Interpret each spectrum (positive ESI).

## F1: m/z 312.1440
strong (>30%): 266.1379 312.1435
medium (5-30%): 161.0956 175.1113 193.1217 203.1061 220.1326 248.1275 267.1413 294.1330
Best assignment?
3-Pyrrolidineacetic acid, 2-carboxy-4-[(1Z,3E,5R)-5-carboxy-1-methyl-1,3-hexadien-1-yl]-, (2S,3S,4S)-, C15H21NO6, [M+H]+, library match (level 2). SMILES CC(=CC=CC(C)C(=O)O)C1CNC(C(=O)O)C1CC(=O)O A positional isomer or stereoisomer could give the same spectrum. Belongs to Organic acids and derivatives > Carboxylic acids and derivatives. RT 2.9 min.
Assigned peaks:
- 312.1435 = precursor
- 294.1330 = C15H20NO5+ (loss of H2O)
- 266.1379 = C14H20NO4+ (loss of CH2O2)
- 248.1275 = C14H18NO3+ (loss of CH2O2 + H2O)
- 220.1326 = C13H18NO2+ (loss of C2H4O4)
- 203.1061 = C13H15O2+
- 193.1217 = C12H17O2+
- 175.1113 = C12H15O+
- 161.0956 = C11H13O+

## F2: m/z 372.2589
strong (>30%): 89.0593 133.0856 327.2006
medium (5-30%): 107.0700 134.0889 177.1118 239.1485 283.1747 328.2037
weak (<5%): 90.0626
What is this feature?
Likely formula C16H34O8 ([M+NH4]+, ion C16H38NO8+). Class: Organooxygen compounds. RT 2.9 min.
Ranked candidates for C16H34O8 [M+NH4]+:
- CCOCCOCCOCCOCCOCCOCCOCCO (30%)
- other (70%)
Assigned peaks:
- 327.2006 = C14H31O8+ (loss of C2H7N)
- 283.1747 = C12H27O7+ (loss of C4H11NO)
- 239.1485 = C10H23O6+
- 177.1118 = C8H17O4+
- 133.0856 = C6H13O3+
- 107.0700 = C4H11O3+
- 89.0593 = C4H9O2+

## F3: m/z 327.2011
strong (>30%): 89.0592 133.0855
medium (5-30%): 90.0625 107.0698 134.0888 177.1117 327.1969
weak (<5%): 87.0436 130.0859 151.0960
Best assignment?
Ion formula C14H31O8+; adduct and structure open. RT 2.9 min.
Assigned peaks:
- 327.1969 = precursor
- 177.1117 = C8H17O4+
- 133.0855 = C6H13O3+
- 107.0698 = C4H11O3+
- 89.0592 = C4H9O2+

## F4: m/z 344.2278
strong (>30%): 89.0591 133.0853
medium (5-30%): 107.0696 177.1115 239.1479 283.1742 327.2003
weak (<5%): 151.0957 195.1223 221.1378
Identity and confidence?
heptaethylene glycol, OCCOCCOCCOCCOCCOCCOCCO; C14H30O8, [M+NH4]+. No standard was run. Class: Organooxygen compounds. RT 2.9 min.
Ranked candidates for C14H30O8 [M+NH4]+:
- heptaethylene glycol, OCCOCCOCCOCCOCCOCCOCCO (96%)
- other (4%)
Assigned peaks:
- 327.2003 = C14H31O8+ (loss of NH3)
- 283.1742 = C12H27O7+ (piece *OCCOCCOCCOCCOCCOCCO)
- 239.1479 = C10H23O6+ (piece *OCCOCCOCCOCCOCCO)
- 177.1115 = C8H17O4+ (piece *CCOCCOCCOCCO)
- 133.0853 = C6H13O3+ (piece *CCOCCOCCO)
- 107.0696 = C4H11O3+ (piece *OCCOCCO)
- 89.0591 = C4H9O2+ (piece *CCOCCO)

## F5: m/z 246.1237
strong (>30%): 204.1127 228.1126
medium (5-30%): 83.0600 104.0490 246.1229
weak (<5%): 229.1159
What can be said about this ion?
Putatively 4-Acetamidoantipyrine (C13H15N3O2, [M+H]+): c1(-n2c(=O)c(NC(C)=O)c(C)n2C)ccccc1. RT 3.0 min.
Assigned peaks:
- 246.1229 = precursor
- 228.1126 = C13H14N3O+ (loss of H2O)
- 204.1127 = C11H14N3O+ (loss of C2H2O)
- 104.0490 = C7H6N+
- 83.0600 = C4H7N2+

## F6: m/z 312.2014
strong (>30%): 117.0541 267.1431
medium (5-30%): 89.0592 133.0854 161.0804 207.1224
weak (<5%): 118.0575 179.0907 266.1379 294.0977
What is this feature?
Likely formula C13H26O7 ([M+NH4]+, ion C13H30NO7+). RT 3.0 min.
Ranked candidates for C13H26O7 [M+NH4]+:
- CCOCCOCCOCCOCCOCC(=O)OC (8%)
- CCOC(=O)CCOCCOCCOCCOCCO (7%)
- other (85%)
Assigned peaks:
- 267.1431 = C11H23O7+ (loss of C2H7N)
- 207.1224 = C9H19O5+
- 161.0804 = C7H13O4+
- 133.0854 = C6H13O3+
- 117.0541 = C5H9O3+
- 89.0592 = C4H9O2+

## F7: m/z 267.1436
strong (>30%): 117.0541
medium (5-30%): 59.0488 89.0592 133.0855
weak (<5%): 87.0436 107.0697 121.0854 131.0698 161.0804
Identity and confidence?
Ion formula C11H23O7+; adduct and structure open. Class: Carboxylic acids and derivatives. RT 3.0 min.
Assigned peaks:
- 133.0855 = C6H13O3+
- 117.0541 = C5H9O3+
- 89.0592 = C4H9O2+
- 59.0488 = C3H7O+

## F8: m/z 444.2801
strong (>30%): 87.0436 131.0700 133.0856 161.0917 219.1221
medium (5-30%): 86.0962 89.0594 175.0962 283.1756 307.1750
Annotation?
Ion formula C19H42NO10+; adduct and structure open. RT 3.1 min.
Assigned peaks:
- 219.1221 = C10H19O5+
- 175.0962 = C8H15O4+
- 133.0856 = C6H13O3+
- 131.0700 = C6H11O3+
- 89.0594 = C4H9O2+
- 87.0436 = C4H7O2+

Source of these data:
Source given for the study: environmental samples
Mass spectrometer: LTQ Orbitrap Elite
Material: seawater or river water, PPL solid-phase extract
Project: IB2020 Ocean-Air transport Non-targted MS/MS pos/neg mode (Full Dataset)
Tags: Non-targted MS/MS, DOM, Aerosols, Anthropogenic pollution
